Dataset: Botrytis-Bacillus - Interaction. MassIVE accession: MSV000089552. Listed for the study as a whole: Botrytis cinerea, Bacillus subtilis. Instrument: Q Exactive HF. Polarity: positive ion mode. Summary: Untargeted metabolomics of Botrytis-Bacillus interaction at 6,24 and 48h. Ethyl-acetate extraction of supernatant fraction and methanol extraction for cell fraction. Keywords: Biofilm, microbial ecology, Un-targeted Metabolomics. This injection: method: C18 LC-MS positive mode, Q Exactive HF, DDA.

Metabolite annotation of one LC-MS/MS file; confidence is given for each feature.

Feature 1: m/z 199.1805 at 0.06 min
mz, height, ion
74.0970, 1.000, C4H12N+ (C7H11NO lost)
100.0762, 0.276, C5H10NO+ (C6H13N lost)
199.1803, 0.238, C11H23N2O+ (precursor)
194.9437, 0.156, 
83.0861, 0.070, C6H11+ (C5H12N2O lost)
72.0449, 0.059, C3H6NO+ (C8H17N lost)
193.9477, 0.042, 
55.0551, 0.022, 
196.9660, 0.021, 
186.2117, 0.019, 
185.0172, 0.018, 
Likely formula C11H22N2O ([M+H]+, ion C11H23N2O+). (p = 0.95).
Ranked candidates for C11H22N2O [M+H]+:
3-cyclohexyl-1,1-diethylurea, CCN(CC)C(=O)NC1CCCCC1: 20%
other: 80%

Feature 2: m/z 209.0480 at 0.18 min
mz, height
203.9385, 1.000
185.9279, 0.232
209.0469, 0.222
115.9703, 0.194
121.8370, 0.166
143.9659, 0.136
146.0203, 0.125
Unknown.

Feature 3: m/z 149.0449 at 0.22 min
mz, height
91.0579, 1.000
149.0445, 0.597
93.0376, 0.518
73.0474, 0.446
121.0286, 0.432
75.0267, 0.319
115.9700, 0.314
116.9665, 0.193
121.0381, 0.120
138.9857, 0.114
Unknown.

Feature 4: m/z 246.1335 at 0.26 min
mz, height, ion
246.1335, 1.000, C11H20NO5+ (precursor)
70.0657, 0.935, C4H8N+ (C7H12O5 lost)
214.1072, 0.304, C10H16NO4+ (CH4O lost)
142.0862, 0.103, C7H12NO2+ (C4H8O3 lost)
97.0288, 0.101, C5H5O2+ (C6H15NO3 lost)
228.1228, 0.090, C11H18NO4+ (H2O lost)
127.0389, 0.075, C6H7O3+ (C5H13NO2 lost)
196.0968, 0.056, C10H14NO3+ (CH6O2 lost)
69.0339, 0.047, C4H5O+ (C7H15NO4 lost)
144.1018, 0.037, 
71.0497, 0.032, 
112.0751, 0.020, 
120.0807, 0.019, 
126.0914, 0.019, 
85.0655, 0.014, 
222.2105, 0.014, 
121.0641, 0.014, 
103.0801, 0.012, 
The ion is C11H20NO5+. (p = 0.97)

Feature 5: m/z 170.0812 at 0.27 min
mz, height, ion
152.0705, 1.000, C8H10NO2+ (H2O lost)
134.0601, 0.304, C8H8NO+ (2 H2O lost)
170.0812, 0.166, C8H12NO3+ (precursor)
124.0759, 0.024, 
pyridoxine, Cc1ncc(CO)c(CO)c1O; C8H11NO3, [M+H]+. No standard was run. (p = 0.91).
Ranked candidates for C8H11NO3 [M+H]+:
pyridoxine, Cc1ncc(CO)c(CO)c1O: 91%
other: 9%

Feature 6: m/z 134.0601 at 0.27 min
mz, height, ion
134.0602, 1.000, C8H8NO+ (precursor)
106.0654, 0.138, C7H8N+ (CO lost)
79.0548, 0.137, C6H7+ (C2HNO lost)
95.0495, 0.048, C6H7O+ (C2HN lost)
73.0290, 0.036, 
88.0760, 0.032, 
65.0391, 0.030, C5H5+ (C3H3NO lost)
74.0242, 0.021, 
105.0447, 0.021, 
107.0490, 0.020, C7H7O+ (HCN lost)
88.0398, 0.019, 
55.0185, 0.017, C3H3O+ (C5H5N lost)
80.0499, 0.016, C5H6N+ (C3H2O lost)
53.0393, 0.014, C4H5+ (C4H3NO lost)
70.0660, 0.014, 
70.0373, 0.012, 
94.0020, 0.012, 
The ion is C8H8NO+. May be an in-source fragment. (p = 1.00)

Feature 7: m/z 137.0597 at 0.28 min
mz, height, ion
91.0546, 1.000, C7H7+ (CH2O2 lost)
55.0186, 0.633, C3H3O+ (C5H6O lost)
137.0593, 0.528, C8H9O2+ (precursor)
105.0339, 0.523, C7H5O+ (CH4O lost)
93.0704, 0.465, C7H9+ (CO2 lost)
73.0291, 0.452, C3H5O2+ (C5H4 lost)
95.0497, 0.400, C6H7O+ (C2H2O lost)
81.0705, 0.356, C6H9+ (C2O2 lost)
125.0187, 0.325, 
56.9654, 0.294, 
95.0857, 0.220, 
109.0311, 0.213, 
133.0347, 0.207, 
65.0061, 0.196, 
97.0286, 0.186, C5H5O2+ (C3H4 lost)
69.0340, 0.163, C4H5O+ (C4H4O lost)
92.0577, 0.158, 
119.0166, 0.157, 
109.0651, 0.151, C7H9O+ (CO lost)
110.0348, 0.147, 
53.0392, 0.143, C4H5+ (C4H4O2 lost)
109.0844, 0.126, 
94.0403, 0.111, 
105.0453, 0.109, 
103.0245, 0.092, 
81.0342, 0.088, C5H5O+ (C3H4O lost)
79.0546, 0.087, C6H7+ (C2H2O2 lost)
119.0596, 0.085, 
The ion is C8H9O2+. May be an in-source fragment. (p = 1.00)

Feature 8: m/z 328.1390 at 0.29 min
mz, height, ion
152.0707, 1.000, C8H10NO2+ (C7H12O5 lost)
328.1391, 0.677, C15H22NO7+ (precursor)
134.0601, 0.598, C8H8NO+ (C7H14O6 lost)
152.0569, 0.252, 
97.0288, 0.226, C5H5O2+
310.1286, 0.182, C15H20NO6+ (H2O lost)
296.1133, 0.178, C14H18NO6+ (CH4O lost)
278.1023, 0.119, C14H16NO5+ (CH6O2 lost)
127.0391, 0.097, C6H7O3+
69.0341, 0.088, C4H5O+
71.0498, 0.055, C4H7O+
109.0525, 0.037, 
99.0446, 0.030, 
61.0291, 0.020, 
85.0653, 0.020, 
152.0177, 0.019, 
81.0340, 0.017, 
111.0446, 0.017, 
108.0447, 0.016, 
296.0826, 0.014, 
292.1183, 0.014, 
109.0287, 0.013, 
122.0601, 0.012, 
The ion is C15H22NO7+. (p = 1.00)
